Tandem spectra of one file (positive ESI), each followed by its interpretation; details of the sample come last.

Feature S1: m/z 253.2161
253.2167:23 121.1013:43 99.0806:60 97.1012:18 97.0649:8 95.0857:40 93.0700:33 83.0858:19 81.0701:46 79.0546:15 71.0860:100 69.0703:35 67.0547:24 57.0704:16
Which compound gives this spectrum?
Composition C16H29O2+; not identified further. Class: Fatty Acyls. Eluted at 384 s.
Peaks:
  253.2167: C16H29O2+ precursor
  121.1013: C9H13+
  99.0806: C6H11O+
  97.1012: C7H13+
  97.0649: C6H9O+
  95.0857: C7H11+
  93.0700: C7H9+
  83.0858: C6H11+
  81.0701: C6H9+
  79.0546: C6H7+
  71.0860: C5H11+
  69.0703: C5H9+
  67.0547: C5H7+
  57.0704: C4H9+
Ranked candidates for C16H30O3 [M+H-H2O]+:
  11-Oxohexadecanoic acid, CCCCCC(=O)CCCCCCCCCC(=O)O: 0.39
  not listed: 0.61

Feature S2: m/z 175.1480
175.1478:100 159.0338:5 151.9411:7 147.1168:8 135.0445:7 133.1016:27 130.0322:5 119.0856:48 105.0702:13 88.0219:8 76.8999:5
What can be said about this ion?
Composition C13H19+; not identified further. Eluted at 384 s.
Peaks:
  175.1478: C13H19+ precursor
  147.1168: C11H15+ (loss of C2H4)
  133.1016: C10H13+ (loss of C3H6)
  119.0856: C9H11+ (loss of C4H8)
  105.0702: C8H9+ (loss of C5H10)
Ranked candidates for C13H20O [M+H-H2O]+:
  2,5,5-trimethyl-1,3,6,7-tetrahydronaphthalen-2-ol, CC1(O)CC=C2C(=CCCC2(C)C)C1: 0.12
  CC1=CC2=CC(O)CC(C)(C)C2CC1 (in silico): 0.03
  not listed: 0.85

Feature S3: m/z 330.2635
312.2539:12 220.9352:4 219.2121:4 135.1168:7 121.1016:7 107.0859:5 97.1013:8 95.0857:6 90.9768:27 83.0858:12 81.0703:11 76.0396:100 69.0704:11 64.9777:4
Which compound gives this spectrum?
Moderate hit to 3-hydroxyhexadecanoyl glycine, C(CCCC)CCCCCCCCC(O)CC(=O)NCC(=O)O; C18H35NO4 as [M+H]+. The formula is firmer than the structure. Chain, branch and double-bond positions are not determined. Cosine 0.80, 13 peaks. Eluted at 389 s.
Peaks:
  312.2539: C18H34NO3+ (loss of H2O)
  219.2121: C16H27+
  135.1168: C10H15+
  121.1016: C9H13+
  107.0859: C8H11+
  97.1013: C7H13+
  95.0857: C7H11+
  83.0858: C6H11+
  81.0703: C6H9+
  76.0396: C2H6NO2+
  69.0704: C5H9+

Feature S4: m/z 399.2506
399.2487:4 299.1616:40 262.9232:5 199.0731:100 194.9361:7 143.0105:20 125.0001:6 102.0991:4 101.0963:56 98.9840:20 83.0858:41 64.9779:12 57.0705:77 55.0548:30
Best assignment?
Composition C18H40O7P+; not identified further. Class: Organic phosphoric acids and derivatives. Eluted at 394 s.
Peaks:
  399.2487: C18H40O7P+ precursor
  299.1616: C12H28O6P+
  199.0731: C6H16O5P+
  143.0105: C2H8O5P+
  125.0001: C2H6O4P+
  101.0963: C6H13O+
  98.9840: H4O4P+
  83.0858: C6H11+
  57.0705: C4H9+
  55.0548: C4H7+

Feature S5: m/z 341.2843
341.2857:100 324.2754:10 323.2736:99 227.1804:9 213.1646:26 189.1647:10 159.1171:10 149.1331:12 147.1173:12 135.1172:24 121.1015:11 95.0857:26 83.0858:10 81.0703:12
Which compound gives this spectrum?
Composition C24H37O+; not identified further. Class: Steroids and steroid derivatives. Eluted at 397 s.
Peaks:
  341.2857: C24H37O+ precursor
  323.2736: C24H35+ (loss of H2O)
  227.1804: C17H23+
  213.1646: C16H21+
  189.1647: C14H21+
  159.1171: C12H15+
  149.1331: C11H17+
  147.1173: C11H15+
  135.1172: C10H15+
  121.1015: C9H13+
  95.0857: C7H11+
  83.0858: C6H11+
  81.0703: C6H9+

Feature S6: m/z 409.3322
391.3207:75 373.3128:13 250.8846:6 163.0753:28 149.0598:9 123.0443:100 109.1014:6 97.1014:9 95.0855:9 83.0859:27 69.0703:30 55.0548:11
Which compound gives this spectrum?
Ion C25H45O4+, likely [M+H]+ of C25H44O4; structure open. Eluted at 401 s.
Peaks:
  391.3207: C25H43O3+ (loss of H2O)
  163.0753: C10H11O2+
  149.0598: C9H9O2+
  123.0443: C7H7O2+
  109.1014: C8H13+
  97.1014: C7H13+
  95.0855: C7H11+
  83.0859: C6H11+
  69.0703: C5H9+
  55.0548: C4H7+

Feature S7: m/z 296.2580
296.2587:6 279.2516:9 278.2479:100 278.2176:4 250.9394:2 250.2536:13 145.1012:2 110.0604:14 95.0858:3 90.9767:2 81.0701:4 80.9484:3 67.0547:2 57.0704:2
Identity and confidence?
Ion C18H34NO2+, likely [M+H]+ of C18H33NO2; structure open. Eluted at 402 s.
Peaks:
  296.2587: C18H34NO2+ precursor
  278.2479: C18H32NO+ (loss of H2O)
  250.2536: C17H32N+ (loss of CH2O2)
  110.0604: C6H8NO+

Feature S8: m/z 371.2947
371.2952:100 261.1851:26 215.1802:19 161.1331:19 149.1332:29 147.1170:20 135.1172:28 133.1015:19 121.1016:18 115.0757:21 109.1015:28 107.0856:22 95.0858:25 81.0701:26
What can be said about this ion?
Composition C25H39O2+; not identified further. Class: Steroids and steroid derivatives. Eluted at 402 s.
Peaks:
  371.2952: C25H39O2+ precursor
  261.1851: C17H25O2+
  215.1802: C16H23+
  161.1331: C12H17+
  149.1332: C11H17+
  147.1170: C11H15+
  135.1172: C10H15+
  133.1015: C10H13+
  121.1016: C9H13+
  115.0757: C6H11O2+
  109.1015: C8H13+
  107.0856: C8H11+
  95.0858: C7H11+
  81.0701: C6H9+

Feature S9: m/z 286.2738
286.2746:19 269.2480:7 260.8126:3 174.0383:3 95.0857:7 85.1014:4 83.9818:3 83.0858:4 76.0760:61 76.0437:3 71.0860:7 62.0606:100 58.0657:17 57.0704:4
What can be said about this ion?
Lipid: NAE 15:0 (C17H35NO2, [M+H]+). Eluted at 404 s.
Peaks:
  286.2746: C17H36NO2+ precursor
  269.2480: C17H33O2+ (loss of NH3)
  95.0857: C7H11+
  85.1014: C6H13+
  76.0760: C3H10NO+
  71.0860: C5H11+
  62.0606: C2H8NO+
  58.0657: C3H8N+

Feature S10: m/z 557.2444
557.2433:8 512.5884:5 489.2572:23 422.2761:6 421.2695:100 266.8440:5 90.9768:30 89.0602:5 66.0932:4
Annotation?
Unknown. Eluted at 405 s.

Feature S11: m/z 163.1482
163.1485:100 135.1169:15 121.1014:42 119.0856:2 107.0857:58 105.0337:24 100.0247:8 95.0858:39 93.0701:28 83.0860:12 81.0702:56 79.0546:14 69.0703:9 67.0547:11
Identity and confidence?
Composition C12H19+; not identified further. Eluted at 405 s.
Peaks:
  163.1485: C12H19+ precursor
  135.1169: C10H15+ (loss of C2H4)
  121.1014: C9H13+ (loss of C3H6)
  107.0857: C8H11+ (loss of C4H8)
  95.0858: C7H11+ (loss of C5H8)
  93.0701: C7H9+ (loss of C5H10)
  83.0860: C6H11+ (loss of C6H8)
  81.0702: C6H9+ (loss of C6H10)
  79.0546: C6H7+ (loss of C6H12)
  69.0703: C5H9+ (loss of C7H10)
  67.0547: C5H7+ (loss of C7H12)

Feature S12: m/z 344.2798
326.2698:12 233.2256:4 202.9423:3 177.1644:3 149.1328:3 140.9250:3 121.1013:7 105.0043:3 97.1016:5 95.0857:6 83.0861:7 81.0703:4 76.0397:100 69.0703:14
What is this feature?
Composition C19H38NO4+; not identified further. Class: Carboxylic acids and derivatives. Eluted at 408 s.
Peaks:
  326.2698: C19H36NO3+ (loss of H2O)
  121.1013: C9H13+
  97.1016: C7H13+
  95.0857: C7H11+
  83.0861: C6H11+
  81.0703: C6H9+
  76.0397: C2H6NO2+
  69.0703: C5H9+

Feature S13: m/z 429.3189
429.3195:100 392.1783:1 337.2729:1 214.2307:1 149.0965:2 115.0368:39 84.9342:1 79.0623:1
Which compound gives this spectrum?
Ion C22H46NaO6+, likely [M+Na]+ of C22H46O6; structure open. Eluted at 409 s.
Peaks:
  429.3195: C22H46NaO6+ precursor
  149.0965: C10H13O+
  115.0368: C3H8NaO3+

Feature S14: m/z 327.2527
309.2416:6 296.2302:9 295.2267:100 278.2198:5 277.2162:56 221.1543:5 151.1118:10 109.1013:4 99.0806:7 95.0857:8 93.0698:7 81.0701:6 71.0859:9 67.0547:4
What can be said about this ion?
Ion C19H35O4+, likely [M+H]+ of C19H34O4; structure open. Class: Fatty Acyls. Eluted at 415 s.
Peaks:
  309.2416: C19H33O3+ (loss of H2O)
  295.2267: C18H31O3+ (loss of CH4O)
  277.2162: C18H29O2+ (loss of CH6O2)
  151.1118: C10H15O+
  109.1013: C8H13+
  99.0806: C6H11O+
  95.0857: C7H11+
  93.0698: C7H9+
  81.0701: C6H9+
  71.0859: C5H11+
  67.0547: C5H7+
Ranked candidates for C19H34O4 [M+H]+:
  methyl 9,12-dioxooctadecanoate, CCCCCCC(=O)CCC(=O)CCCCCCCC(=O)OC: 0.22
  methyl 8,11-dioxooctadecanoate, CCCCCCCC(=O)CCC(=O)CCCCCCC(=O)OC: 0.03
  not listed: 0.75

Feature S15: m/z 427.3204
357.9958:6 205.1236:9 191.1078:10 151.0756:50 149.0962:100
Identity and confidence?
Tentative composition C28H43O3+. Eluted at 417 s.
Peaks:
  205.1236: C13H17O2+
  191.1078: C12H15O2+
  151.0756: C9H11O2+
  149.0962: C10H13O+

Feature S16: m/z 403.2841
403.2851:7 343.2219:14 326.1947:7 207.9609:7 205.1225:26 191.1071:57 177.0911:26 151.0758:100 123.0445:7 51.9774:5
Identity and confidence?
Composition C25H39O4+; not identified further. Eluted at 430 s.
Peaks:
  403.2851: C25H39O4+ precursor
  205.1225: C13H17O2+
  191.1071: C12H15O2+
  177.0911: C11H13O2+
  151.0758: C9H11O2+
  123.0445: C7H7O2+

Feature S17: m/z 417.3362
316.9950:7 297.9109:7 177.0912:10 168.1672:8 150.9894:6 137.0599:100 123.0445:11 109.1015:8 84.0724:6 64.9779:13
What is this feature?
Composition C27H45O3+; not identified further. Eluted at 434 s.
Peaks:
  177.0912: C11H13O2+
  137.0599: C8H9O2+
  123.0445: C7H7O2+
  109.1015: C8H13+
Ranked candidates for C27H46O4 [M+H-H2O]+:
  [16]-Gingerol, CCCCCCCCCCCCCCCC(O)CC(=O)CCc1ccc(O)c(OC)c1: 0.11
  not listed: 0.89

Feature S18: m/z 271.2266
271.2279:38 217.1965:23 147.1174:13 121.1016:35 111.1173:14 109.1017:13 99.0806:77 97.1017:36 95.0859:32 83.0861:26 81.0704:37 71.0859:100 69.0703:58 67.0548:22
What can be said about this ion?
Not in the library, but it fragments like FA 18:2;O offset by -26.0157 = -C2H2. Formula C16H30O3, [M+H]+. The scaffold is a hypothesis. Eluted at 447 s.
Peaks:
  271.2279: C16H31O3+ precursor
  147.1174: C11H15+
  121.1016: C9H13+
  111.1173: C8H15+
  109.1017: C8H13+
  99.0806: C6H11O+
  97.1017: C7H13+
  95.0859: C7H11+
  83.0861: C6H11+
  81.0704: C6H9+
  71.0859: C5H11+
  69.0703: C5H9+
  67.0548: C5H7+

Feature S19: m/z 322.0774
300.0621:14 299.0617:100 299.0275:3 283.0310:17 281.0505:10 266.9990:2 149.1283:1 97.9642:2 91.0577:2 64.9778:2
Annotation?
Unassigned. Eluted at 455 s.

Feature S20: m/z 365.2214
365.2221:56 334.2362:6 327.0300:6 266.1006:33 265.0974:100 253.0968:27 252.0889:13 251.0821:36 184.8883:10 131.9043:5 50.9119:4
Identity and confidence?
Ion C23H29N2O2+, likely [M+H]+ of C23H28N2O2; structure open. Eluted at 507 s.
Peaks:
  365.2221: C23H29N2O2+ precursor
  265.0974: C16H13N2O2+
  253.0968: C15H13N2O2+
  252.0889: C15H12N2O2+•
  251.0821: C15H11N2O2+
Ranked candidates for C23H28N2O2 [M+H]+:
  1-(methylamino)-4-(octylamino)anthracene-9,10-dione, CCCCCCCCNc1ccc(NC)c2c1C(=O)c1ccccc1C2=O: 0.47
  1-(2-ethylhexylamino)-4-(methylamino)anthracene-9,10-dione, CCCCC(CC)CNc1ccc(NC)c2c1C(=O)c1ccccc1C2=O: 0.18
  not listed: 0.35

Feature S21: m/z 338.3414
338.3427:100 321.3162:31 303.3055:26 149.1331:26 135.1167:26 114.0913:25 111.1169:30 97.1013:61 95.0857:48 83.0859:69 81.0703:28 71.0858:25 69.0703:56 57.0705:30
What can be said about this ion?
FA 22:1 amide, C22H43NO, [M+H]+ (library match). Double-bond position and branching are not determined. Belongs to fatty acid amide. Eluted at 544 s.
Peaks:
  338.3427: C22H44NO+ precursor
  321.3162: C22H41O+ (loss of NH3)
  303.3055: C22H39+ (loss of H2O + NH3)
  149.1331: C11H17+
  135.1167: C10H15+
  114.0913: C6H12NO+
  111.1169: C8H15+
  97.1013: C7H13+
  95.0857: C7H11+
  83.0859: C6H11+
  81.0703: C6H9+
  71.0858: C5H11+
  69.0703: C5H9+
  57.0705: C4H9+

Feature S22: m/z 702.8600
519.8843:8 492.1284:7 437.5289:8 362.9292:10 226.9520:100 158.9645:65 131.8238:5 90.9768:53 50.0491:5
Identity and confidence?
Unassigned. Eluted at 597 s.

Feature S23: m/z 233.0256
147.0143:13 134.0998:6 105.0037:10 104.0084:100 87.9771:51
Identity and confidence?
Unassigned. Eluted at 673 s.

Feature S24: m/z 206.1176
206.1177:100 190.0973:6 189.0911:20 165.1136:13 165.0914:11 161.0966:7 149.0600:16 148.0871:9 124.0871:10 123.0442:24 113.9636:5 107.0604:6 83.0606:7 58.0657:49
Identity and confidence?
Composition C12H16NO2+; not identified further. Eluted at 706 s.
Peaks:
  206.1177: C12H16NO2+ precursor
  189.0911: C12H13O2+ (loss of NH3)
  165.0914: C10H13O2+ (loss of C2H3N)
  161.0966: C11H13O+ (loss of CH3NO)
  149.0600: C9H9O2+ (loss of C3H7N)
  123.0442: C7H7O2+ (loss of C5H9N)
  58.0657: C3H8N+

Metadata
Sample origin: Rattus norvegicus
Mass spectrometer: Q Exactive
Preparation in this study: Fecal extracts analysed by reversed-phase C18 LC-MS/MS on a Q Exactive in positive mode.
Treatment: prebiotic diet
Material: feces
Dataset: ONR Primary - Rat - fecal
Accession: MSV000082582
